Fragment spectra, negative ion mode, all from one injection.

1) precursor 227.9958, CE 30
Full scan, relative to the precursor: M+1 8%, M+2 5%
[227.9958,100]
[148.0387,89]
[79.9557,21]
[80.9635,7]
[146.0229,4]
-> Ion C8H6NO5S-, likely [M-H]- of C8H7NO5S; structure open. tR 2.1 min.
Candidates for C8H7NO5S [M-H]-, with the chance of each: (2-oxo-1,3-dihydroindol-5-yl) hydrogen sulfate, O=C1Cc2cc(OS(=O)(=O)O)ccc2N1, p=24%; (5-hydroxy-1H-indol-6-yl) hydrogen sulfate, O=S(=O)(O)Oc1cc2[nH]ccc2cc1O, p=6%; 5,6-dihydroxyindole-1-sulfonic acid, O=S(=O)(O)n1ccc2cc(O)c(O)cc21, p=5%; other, p=65%
Peak assignments: m/z 227.9958 C8H6NO5S- precursor; m/z 148.0387 C8H6NO2- loss of SO3; m/z 80.9635 HO3S-

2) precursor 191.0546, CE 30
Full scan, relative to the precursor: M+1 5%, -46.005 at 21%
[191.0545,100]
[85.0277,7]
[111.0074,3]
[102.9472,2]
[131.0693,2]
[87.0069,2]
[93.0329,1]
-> Composition C7H11O6-; not identified further. Class: Organooxygen compounds. tR 2.1 min.
Peak assignments: m/z 191.0545 C7H11O6- precursor; m/z 111.0074 C5H3O3- loss of C2H8O3; m/z 93.0329 C6H5O- loss of CH6O5; m/z 87.0069 C3H3O3-; m/z 85.0277 C4H5O2-

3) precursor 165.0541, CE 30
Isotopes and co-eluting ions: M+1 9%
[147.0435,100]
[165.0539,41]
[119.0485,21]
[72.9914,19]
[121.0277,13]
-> Composition C9H9O3-; not identified further. tR 2.1 min.
Peak assignments: m/z 165.0539 C9H9O3- precursor; m/z 147.0435 C9H7O2- loss of H2O; m/z 121.0277 C7H5O2- loss of C2H4O; m/z 119.0485 C8H7O- loss of CH2O2; m/z 72.9914 C2HO3- loss of C7H8

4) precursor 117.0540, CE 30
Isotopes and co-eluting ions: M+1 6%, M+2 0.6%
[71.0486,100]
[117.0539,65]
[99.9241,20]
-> Composition C5H9O3-; not identified further. Class: Fatty Acyls. tR 2.2 min.
Peak assignments: m/z 117.0539 C5H9O3- precursor; m/z 71.0486 C4H7O- loss of CH2O2

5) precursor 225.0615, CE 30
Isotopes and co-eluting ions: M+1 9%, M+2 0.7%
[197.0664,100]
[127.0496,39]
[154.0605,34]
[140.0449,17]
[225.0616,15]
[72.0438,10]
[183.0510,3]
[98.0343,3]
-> Composition C8H9N4O4-; not identified further. tR 2.3 min.
Peak assignments: m/z 225.0616 C8H9N4O4- precursor; m/z 197.0664 C7H9N4O3- loss of CO; m/z 154.0605 C6H8N3O2- loss of C2HNO2; m/z 140.0449 C5H6N3O2- loss of C3H3NO2; m/z 127.0496 C5H7N2O2- loss of C3H2N2O2; m/z 72.0438 C3H6NO-

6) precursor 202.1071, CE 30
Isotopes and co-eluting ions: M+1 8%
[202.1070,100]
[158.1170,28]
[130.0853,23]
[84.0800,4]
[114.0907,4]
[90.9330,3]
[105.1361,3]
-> Ion C9H16NO4-, likely [M-H]- of C9H17NO4; structure open. tR 2.8 min.
Peak assignments: m/z 202.1070 C9H16NO4- precursor; m/z 158.1170 C8H16NO2- loss of CO2; m/z 130.0853 C6H12NO2- loss of C3H4O2; m/z 114.0907 C6H12NO- loss of C3H4O3; m/z 84.0800 C5H10N-

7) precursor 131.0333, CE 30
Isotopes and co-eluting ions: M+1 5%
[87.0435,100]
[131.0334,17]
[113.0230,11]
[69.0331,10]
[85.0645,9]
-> Composition C5H7O4-; not identified further. tR 2.9 min.
Peak assignments: m/z 131.0334 C5H7O4- precursor; m/z 113.0230 C5H5O3- loss of H2O; m/z 87.0435 C4H7O2- loss of CO2; m/z 69.0331 C4H5O- loss of CH2O3

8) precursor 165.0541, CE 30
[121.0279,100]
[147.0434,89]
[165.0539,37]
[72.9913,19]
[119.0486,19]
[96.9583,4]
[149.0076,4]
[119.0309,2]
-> Composition C9H9O3-; not identified further. tR 3.0 min.
Peak assignments: m/z 165.0539 C9H9O3- precursor; m/z 147.0434 C9H7O2- loss of H2O; m/z 121.0279 C7H5O2- loss of C2H4O; m/z 119.0486 C8H7O- loss of CH2O2; m/z 72.9913 C2HO3- loss of C7H8

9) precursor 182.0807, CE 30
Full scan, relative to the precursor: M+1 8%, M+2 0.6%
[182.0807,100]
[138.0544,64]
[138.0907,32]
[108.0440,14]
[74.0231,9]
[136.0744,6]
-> Precursor ion composition C9H12NO3-; no structure assigned. tR 3.0 min.
Peak assignments: m/z 182.0807 C9H12NO3- precursor; m/z 138.0907 C8H12NO- loss of CO2; m/z 138.0544 C7H8NO2- loss of C2H4O; m/z 136.0744 C8H10NO- loss of CH2O2; m/z 108.0440 C6H6NO- loss of C3H6O2; m/z 74.0231 C2H4NO2-

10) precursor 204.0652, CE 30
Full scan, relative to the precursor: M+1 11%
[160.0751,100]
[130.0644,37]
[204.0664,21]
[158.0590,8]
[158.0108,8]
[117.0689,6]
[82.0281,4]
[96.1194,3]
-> Composition C11H10NO3-; not identified further. tR 3.0 min.
Peak assignments: m/z 204.0664 C11H10NO3- precursor; m/z 160.0751 C10H10NO- loss of CO2; m/z 158.0590 C10H8NO- loss of CH2O2; m/z 130.0644 C9H8N- loss of C2H2O3; m/z 117.0689 C9H9- loss of C2HNO3

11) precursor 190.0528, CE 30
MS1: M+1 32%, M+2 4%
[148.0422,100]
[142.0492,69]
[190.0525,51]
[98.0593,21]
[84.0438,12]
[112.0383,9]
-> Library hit: N-acetyl-dl-methionine; C7H13NO3S; [M-H]-; S(C)CCC(NC(C)=O)C(=O)O. A positional isomer or stereoisomer could give the same spectrum. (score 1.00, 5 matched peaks). tR 3.2 min.
Peak assignments: m/z 190.0525 C7H12NO3S- precursor; m/z 148.0422 C5H10NO2S- loss of C2H2O; m/z 142.0492 C6H8NO3- loss of CH4S; m/z 112.0383 C5H6NO2- loss of C2H6OS; m/z 98.0593 C5H8NO- loss of C2H4O2S; m/z 84.0438 C4H6NO-

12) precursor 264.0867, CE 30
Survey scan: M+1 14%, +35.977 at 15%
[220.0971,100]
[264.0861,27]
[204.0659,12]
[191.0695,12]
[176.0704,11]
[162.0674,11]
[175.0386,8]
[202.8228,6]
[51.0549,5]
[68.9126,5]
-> Composition C13H14NO5-; not identified further. tR 3.3 min.
Peak assignments: m/z 264.0861 C13H14NO5- precursor; m/z 220.0971 C12H14NO3- loss of CO2; m/z 204.0659 C11H10NO3- loss of C2H4O2; m/z 191.0695 C11H11O3- loss of C2H3NO2; m/z 176.0704 C10H10NO2- loss of C3H4O3; m/z 175.0386 C10H7O3- loss of C3H7NO2

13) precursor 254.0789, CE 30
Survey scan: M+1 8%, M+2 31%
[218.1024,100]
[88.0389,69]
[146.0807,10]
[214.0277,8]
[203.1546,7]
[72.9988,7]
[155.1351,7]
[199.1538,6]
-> [M+Cl]- of C9H17NO5: pantothenic acid, CC(C)(CO)C(O)C(=O)NCCC(=O)O. Class: Organooxygen compounds. tR 3.6 min.
Candidates for C9H17NO5 [M+Cl]-, with the chance of each: pantothenic acid, CC(C)(CO)C(O)C(=O)NCCC(=O)O, p=94%; other, p=6%
Peak assignments: m/z 218.1024 C9H16NO5- loss of HCl; m/z 146.0807 C6H12NO3- (*NC(=O)C(O)C(C)(C)CO); m/z 88.0389 C3H6NO2-

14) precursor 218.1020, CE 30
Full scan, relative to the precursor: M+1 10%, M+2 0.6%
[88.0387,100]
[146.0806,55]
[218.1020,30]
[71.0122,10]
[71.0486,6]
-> [M-H]-, C9H17NO5, CC(C)(CO)C(O)C(=O)NCCC(=O)O, pantothenic acid [level 2] May be an in-source fragment of scan 13. tR 3.6 min.
Peak assignments: m/z 218.1020 C9H16NO5- precursor; m/z 146.0806 C6H12NO3- (*NC(=O)C(O)C(C)(C)CO); m/z 88.0387 C3H6NO2-; m/z 71.0486 C4H7O- (*C(C)(C)CO); m/z 71.0122 C3H3O2-

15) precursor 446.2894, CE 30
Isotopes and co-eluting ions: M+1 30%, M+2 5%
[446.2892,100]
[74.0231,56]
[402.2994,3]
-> Ion C26H40NO5-, likely [M-H]- of C26H41NO5; structure open. Class: Steroids and steroid derivatives. tR 3.8 min.
Candidates for C26H41NO5 [M-H]-, with the chance of each: 7-oxo-glycolithocholate, CC(CCC(=O)NCC(=O)O)C1CCC2C3C(=O)CC4CC(O)CCC4(C)C3CCC12C, p=20%; CC(CCC(=O)NCC(=O)O)C1CCC2C3CCC4CC(=O)CCC4(C)C3CC(O)C12C (in silico), p=5%; other, p=75%
Peak assignments: m/z 446.2892 C26H40NO5- precursor; m/z 402.2994 C25H40NO3- loss of CO2; m/z 74.0231 C2H4NO2-

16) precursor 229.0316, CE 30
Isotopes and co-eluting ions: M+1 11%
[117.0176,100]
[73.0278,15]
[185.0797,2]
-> Not annotated. tR 4.1 min.

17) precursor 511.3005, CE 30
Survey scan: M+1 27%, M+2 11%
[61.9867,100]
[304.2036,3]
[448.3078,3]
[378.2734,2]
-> Unassigned. tR 4.8 min.

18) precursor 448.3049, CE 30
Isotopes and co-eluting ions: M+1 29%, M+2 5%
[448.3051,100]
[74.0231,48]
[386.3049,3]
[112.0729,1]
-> Composition C26H42NO5-; not identified further. Class: Steroids and steroid derivatives. May be an in-source fragment. tR 4.8 min.
Peak assignments: m/z 448.3051 C26H42NO5- precursor; m/z 386.3049 C25H40NO2- loss of CH2O3; m/z 74.0231 C2H4NO2-

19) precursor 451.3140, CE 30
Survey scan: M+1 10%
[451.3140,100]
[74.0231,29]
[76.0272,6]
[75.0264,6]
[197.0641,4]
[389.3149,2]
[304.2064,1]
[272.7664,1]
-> Not annotated. tR 4.9 min.

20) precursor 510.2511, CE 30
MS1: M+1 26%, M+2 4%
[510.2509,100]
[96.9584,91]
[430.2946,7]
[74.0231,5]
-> Ion C26H40NO7S-, likely [M-H]- of C26H41NO7S; structure open. tR 5.1 min.
Candidates for C26H41NO7S [M-H]-, with the chance of each: CC(CCC(=O)NCC(=O)O)C1CCC2C3CC=C4CC(OS(=O)(=O)O)CCC4(C)C3CCC12C, p=49%; other, p=51%
Peak assignments: m/z 510.2509 C26H40NO7S- precursor; m/z 430.2946 C26H40NO4- loss of SO3; m/z 96.9584 HO4S-; m/z 74.0231 C2H4NO2-

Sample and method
Source: Homo sapiens
Instrument: Thermo Q Exactive Plus Orbitrap
Method: HILIC, negative mode
Material: jejunum lumen supernatant
Time: time point 17
Sample metadata: factor: Time point 17
Project: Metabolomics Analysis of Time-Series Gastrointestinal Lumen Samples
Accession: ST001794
